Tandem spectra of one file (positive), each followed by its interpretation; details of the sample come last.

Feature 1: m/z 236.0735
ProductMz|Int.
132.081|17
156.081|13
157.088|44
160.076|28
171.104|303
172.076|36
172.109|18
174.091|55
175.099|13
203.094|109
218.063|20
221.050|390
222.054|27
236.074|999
Ion formula C12H14NO2S+; adduct and structure open. Class: Naphthalenes. Estimated probability 1.00. Elutes at 20.6 min.

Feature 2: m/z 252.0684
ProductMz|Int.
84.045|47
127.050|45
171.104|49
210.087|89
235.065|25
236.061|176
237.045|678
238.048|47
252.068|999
Ion C12H14NO3S+, likely [M+H]+ of C12H13NO3S; structure open. Estimated probability 0.96. Elutes at 20.6 min.
Chance of each structure for C12H13NO3S [M+H]+: Dansyl acid, CN(C)c1cccc2c(S(=O)(=O)O)cccc12: 0.27 | 5-(dimethylamino)-2-naphthalenesulfonic acid, CN(C)c1cccc2cc(S(=O)(=O)O)ccc12: 0.03 | none of these: 0.70

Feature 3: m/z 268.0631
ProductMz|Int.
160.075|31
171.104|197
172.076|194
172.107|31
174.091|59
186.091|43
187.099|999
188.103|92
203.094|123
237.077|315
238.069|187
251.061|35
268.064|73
Fragments: 186.091 C12H12NO+, 174.091 C11H12NO+, 172.076 C11H10NO+. Ion C12H14NO4S+, likely [M+H]+ of C12H13NO4S; structure open. Class: Naphthalenes. Estimated probability 0.94. Elutes at 20.6 min.

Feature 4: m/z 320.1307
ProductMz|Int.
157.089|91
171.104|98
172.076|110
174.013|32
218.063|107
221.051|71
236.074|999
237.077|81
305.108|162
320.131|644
Ion C17H22NO3S+, likely [M+H]+ of C17H21NO3S; structure open. Class: Naphthalenes. Estimated probability 0.99. Elutes at 20.6 min.
Chance of each structure for C17H21NO3S [M+H]+: CC(=O)CC(C)S(=O)(=O)c1cccc2c(N(C)C)cccc12 (in silico): 0.11 | none of these: 0.89

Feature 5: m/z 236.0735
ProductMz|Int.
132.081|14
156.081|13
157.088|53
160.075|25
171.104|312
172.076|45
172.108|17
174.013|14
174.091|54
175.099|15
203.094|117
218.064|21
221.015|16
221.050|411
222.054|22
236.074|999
Ion formula C12H14NO2S+; adduct and structure open. Estimated probability 1.00. Elutes at 20.6 min.

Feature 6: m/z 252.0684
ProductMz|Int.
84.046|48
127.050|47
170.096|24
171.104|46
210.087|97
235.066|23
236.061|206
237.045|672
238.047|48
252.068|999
Ion C12H14NO3S+, likely [M+H]+ of C12H13NO3S; structure open. Class: Naphthalenes. Estimated probability 1.00. Elutes at 20.6 min.
Chance of each structure for C12H13NO3S [M+H]+: Dansyl acid, CN(C)c1cccc2c(S(=O)(=O)O)cccc12: 0.25 | 5-(dimethylamino)-2-naphthalenesulfonic acid, CN(C)c1cccc2cc(S(=O)(=O)O)ccc12: 0.12 | none of these: 0.63

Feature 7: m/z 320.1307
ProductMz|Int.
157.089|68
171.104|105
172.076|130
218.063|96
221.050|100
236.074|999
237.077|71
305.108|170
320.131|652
Ion C17H22NO3S+, likely [M+H]+ of C17H21NO3S; structure open. Class: Naphthalenes. Estimated probability 0.99. Elutes at 20.6 min.
Chance of each structure for C17H21NO3S [M+H]+: CC(=O)CC(C)S(=O)(=O)c1cccc2c(N(C)C)cccc12 (in silico): 0.11 | none of these: 0.89

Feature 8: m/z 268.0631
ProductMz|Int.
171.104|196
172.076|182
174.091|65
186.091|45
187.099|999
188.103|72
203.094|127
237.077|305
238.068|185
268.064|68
Ion C12H14NO4S+, likely [M+H]+ of C12H13NO4S; structure open. Class: Naphthalenes. Estimated probability 0.94. Elutes at 20.6 min.

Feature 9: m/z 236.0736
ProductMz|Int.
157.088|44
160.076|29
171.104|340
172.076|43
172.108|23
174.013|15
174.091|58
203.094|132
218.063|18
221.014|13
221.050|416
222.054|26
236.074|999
Ion formula C12H14NO2S+; adduct and structure open. Class: Naphthalenes. Estimated probability 1.00. Elutes at 20.6 min.

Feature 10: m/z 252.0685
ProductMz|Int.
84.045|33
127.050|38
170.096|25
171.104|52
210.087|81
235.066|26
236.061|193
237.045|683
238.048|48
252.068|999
Ion C12H14NO3S+, likely [M+H]+ of C12H13NO3S; structure open. Class: Naphthalenes. Estimated probability 0.97. Elutes at 20.6 min.
Chance of each structure for C12H13NO3S [M+H]+: Dansyl acid, CN(C)c1cccc2c(S(=O)(=O)O)cccc12: 0.27 | 5-(dimethylamino)-2-naphthalenesulfonic acid, CN(C)c1cccc2cc(S(=O)(=O)O)ccc12: 0.03 | none of these: 0.70

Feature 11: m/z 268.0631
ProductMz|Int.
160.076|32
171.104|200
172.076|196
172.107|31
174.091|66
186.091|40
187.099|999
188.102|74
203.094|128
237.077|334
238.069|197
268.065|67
Ion C12H14NO4S+, likely [M+H]+ of C12H13NO4S; structure open. Class: Naphthalenes. Estimated probability 0.94. Elutes at 20.7 min.

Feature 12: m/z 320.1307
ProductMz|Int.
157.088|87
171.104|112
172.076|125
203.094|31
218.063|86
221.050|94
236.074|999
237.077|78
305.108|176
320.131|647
Peaks explained: 236.074 C12H14NO2S+, 172.076 C11H10NO+. Ion C17H22NO3S+, likely [M+H]+ of C17H21NO3S; structure open. Class: Naphthalenes. Estimated probability 0.99. Elutes at 20.7 min.
Chance of each structure for C17H21NO3S [M+H]+: CC(=O)CC(C)S(=O)(=O)c1cccc2c(N(C)C)cccc12 (in silico): 0.11 | none of these: 0.89

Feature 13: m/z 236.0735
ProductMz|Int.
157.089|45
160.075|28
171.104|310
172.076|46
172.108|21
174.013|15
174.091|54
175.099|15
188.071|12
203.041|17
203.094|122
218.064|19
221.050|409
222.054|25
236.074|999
Ion formula C12H14NO2S+; adduct and structure open. Class: Naphthalenes. Estimated probability 1.00. Elutes at 20.7 min.

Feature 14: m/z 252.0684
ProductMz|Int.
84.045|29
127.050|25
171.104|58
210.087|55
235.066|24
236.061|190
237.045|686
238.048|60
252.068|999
Ion C12H14NO3S+, likely [M+H]+ of C12H13NO3S; structure open. Class: Naphthalenes. Estimated probability 0.97. Elutes at 20.7 min.
Chance of each structure for C12H13NO3S [M+H]+: Dansyl acid, CN(C)c1cccc2c(S(=O)(=O)O)cccc12: 0.27 | 5-(dimethylamino)-2-naphthalenesulfonic acid, CN(C)c1cccc2cc(S(=O)(=O)O)ccc12: 0.03 | none of these: 0.70

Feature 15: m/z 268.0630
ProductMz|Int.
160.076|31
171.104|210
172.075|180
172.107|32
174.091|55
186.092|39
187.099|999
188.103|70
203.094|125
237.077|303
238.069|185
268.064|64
Assigned ions: 174.091 C11H12NO+, 172.075 C11H10NO+. Ion C12H14NO4S+, likely [M+H]+ of C12H13NO4S; structure open. Class: Naphthalenes. Estimated probability 0.94. Elutes at 20.7 min.

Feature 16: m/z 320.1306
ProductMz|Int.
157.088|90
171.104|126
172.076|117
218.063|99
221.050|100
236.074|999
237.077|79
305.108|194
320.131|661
Ion C17H22NO3S+, likely [M+H]+ of C17H21NO3S; structure open. Class: Naphthalenes. Estimated probability 0.99. Elutes at 20.7 min.
Chance of each structure for C17H21NO3S [M+H]+: CC(=O)CC(C)S(=O)(=O)c1cccc2c(N(C)C)cccc12 (in silico): 0.11 | none of these: 0.89

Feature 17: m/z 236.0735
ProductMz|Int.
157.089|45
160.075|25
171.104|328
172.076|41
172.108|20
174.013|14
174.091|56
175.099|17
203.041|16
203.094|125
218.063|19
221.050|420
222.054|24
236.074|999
Ion formula C12H14NO2S+; adduct and structure open. Class: Naphthalenes. Estimated probability 1.00. Elutes at 20.7 min.

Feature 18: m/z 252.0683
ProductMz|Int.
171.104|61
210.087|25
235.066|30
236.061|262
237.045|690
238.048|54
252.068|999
Ion C12H14NO3S+, likely [M+H]+ of C12H13NO3S; structure open. Class: Naphthalenes. Estimated probability 0.94. Elutes at 20.7 min.
Chance of each structure for C12H13NO3S [M+H]+: Dansyl acid, CN(C)c1cccc2c(S(=O)(=O)O)cccc12: 0.26 | none of these: 0.74

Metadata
Source given for the study: environmental samples
Sample: method: carbonyl derivatization
Project: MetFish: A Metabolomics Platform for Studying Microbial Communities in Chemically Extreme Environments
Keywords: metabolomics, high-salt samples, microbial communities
